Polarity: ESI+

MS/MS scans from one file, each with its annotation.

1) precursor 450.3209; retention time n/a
68.972 30
69.070 7 C5H9+
70.070 6
76.039 20 C2H6NO2+
81.070 9 C6H9+
194.117 21 C11H16NO2+
195.104 7
195.137 60 C12H19O2+
195.174 45 C13H23O+
196.092 10
321.257 10 C24H33+
339.267 16 C24H35O+
414.299 100 C26H40NO3+ (loss of 2 H2O)
432.307 12
Call: The ion is C26H44NO5+. Class: Steroids and steroid derivatives. (p = 1.00)

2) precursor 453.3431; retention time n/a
83.085 12 C6H11+
100.112 100 C6H14N+
111.044 6 C6H7O2+
128.070 6
182.154 32 C11H20NO+
209.165 38 C12H21N2O+
210.148 37 C12H20NO2+
210.168 12
211.152 13
226.191 10 C12H24N3O+
336.229 6 C18H30N3O3+
435.333 17 C24H43N4O3+ (loss of H2O)
436.337 15
453.344 84 C24H45N4O4+ (precursor)
Call: The ion is C24H45N4O4+. Class: Lactams. (p = 0.99)

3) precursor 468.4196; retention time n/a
60.045 16 C2H6NO+
67.054 8 C5H7+
69.070 36 C5H9+
79.054 6 C6H7+
81.070 57 C6H9+
84.081 13 C5H10N+
93.070 11 C7H9+
95.086 22 C7H11+
107.085 11 C8H11+
109.101 13 C8H13+
121.101 8 C9H13+
123.116 6 C9H15+
135.117 12 C10H15+
468.419 100 C32H54NO+ (precursor)
Call: Ion formula probably C32H54NO+. Class: Prenol lipids. (p = 0.88)

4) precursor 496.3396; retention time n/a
60.081 10 C3H10N+
86.096 31 C5H12N+
104.107 82 C5H14NO+
125.000 14 C2H6O4P+
184.073 100 C5H15NO4P+
478.328 5 C24H49NO6P+ (loss of H2O)
496.340 28 C24H51NO7P+ (precursor)
Call: LPC 16:0, C24H50NO7P, [M+H]+; lysophosphatidylcholine by its class-specific fragments.

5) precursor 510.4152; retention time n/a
57.070 5 C4H9+
59.049 16 C3H7O+
71.086 4 C5H11+
91.054 100 C7H7+
95.086 4 C7H11+
115.075 11 C6H11O2+
117.091 3
131.085 4 C10H11+
269.247 53 C17H33O2+
Call: The ion is C30H56NO5+. Class: Benzene and substituted derivatives. (p = 0.99)

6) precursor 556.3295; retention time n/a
95.085 20 C7H11+
107.085 8 C8H11+
126.022 53 C2H8NO3S+
145.101 10 C11H13+
159.117 9 C12H15+
185.132 7 C14H17+
195.138 9 C12H19O2+
248.095 10 C10H18NO4S+
253.195 9 C19H25+
395.294 24 C27H39O2+
502.298 10 C29H44NO4S+ (loss of 3 H2O)
520.309 9 C29H46NO5S+ (loss of 2 H2O)
538.320 33 C29H48NO6S+ (loss of H2O)
556.330 100 C29H50NO7S+ (precursor)
Call: The ion is C29H50NO7S+. Class: Steroids and steroid derivatives. (p = 0.99)

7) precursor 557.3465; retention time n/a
81.070 14 C6H9+
95.086 16 C7H11+
107.086 17 C8H11+
109.101 18 C8H13+
159.117 14 C12H15+
199.148 21 C15H19+
213.164 13 C16H21+
253.195 15 C19H25+
281.226 49 C21H29+
307.242 47 C23H31+
325.252 100 C23H33O+
363.305 30 C27H39+
381.315 26 C27H41O+
557.347 44 C33H49O7+ (precursor)
Call: Ion formula probably C33H49O7+. (p = 0.89)

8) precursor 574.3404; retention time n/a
126.022 100 C2H8NO3S+
194.117 18 C11H16NO2+
195.104 26
195.138 79 C12H19O2+
196.091 19 C11H16OS+•
199.023 6 C8H7O6+
307.825 7
395.295 24 C27H39O2+
420.212 6
430.327 7
556.332 35 C29H50NO7S+ (loss of H2O)
574.335 57 C29H52NO8S+ (precursor)
574.342 44 C29H52NO8S+ (precursor)
Call: C29H52NO8S+ fits the precursor and fragments; [M+H]+ of C29H51NO8S. Structure not assigned.

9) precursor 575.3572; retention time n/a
107.085 22 C8H11+
109.101 16 C8H13+
145.101 14 C11H13+
147.117 14 C11H15+
159.117 15 C12H15+
173.132 14 C13H17+
199.148 27 C15H19+
213.164 19 C16H21+
307.241 39 C23H31+
325.251 100 C23H33O+
343.262 75 C23H35O2+
381.314 38 C27H41O+
557.345 16 C33H49O7+ (loss of H2O)
575.358 21 C33H51O8+ (precursor)
Call: The ion is C33H51O8+. Class: Steroids and steroid derivatives. (p = 0.97)

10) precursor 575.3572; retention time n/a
81.070 13 C6H9+
95.086 14 C7H11+
107.086 19 C8H11+
109.101 15 C8H13+
199.148 27 C15H19+
213.164 15 C16H21+
253.195 12 C19H25+
281.226 34 C21H29+
307.242 49 C23H31+
325.252 100 C23H33O+
343.263 32 C23H35O2+
363.305 20 C27H39+
381.315 21 C27H41O+
557.348 20 C33H49O7+ (loss of H2O)
Call: The ion is C33H51O8+. Class: Steroids and steroid derivatives. (p = 0.97)

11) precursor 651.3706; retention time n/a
217.032 3
457.327 5 C27H46NaO4+
475.339 98 C27H48NaO5+
651.371 100 C33H56NaO11+ (precursor)
Call: Likely formula C33H56O11 ([M+Na]+, ion C33H56NaO11+). Class: Steroids and steroid derivatives. (p = 0.95).
Chance of each structure for C33H56O11 [M+Na]+: CC(CC(CC(C)(C)O)OC1OC(C(=O)O)C(O)C(O)C1O)C1CCC2C3C(O)CC4CC(O)CCC4(C)C3CC(O)C12C 0.15; not listed 0.85
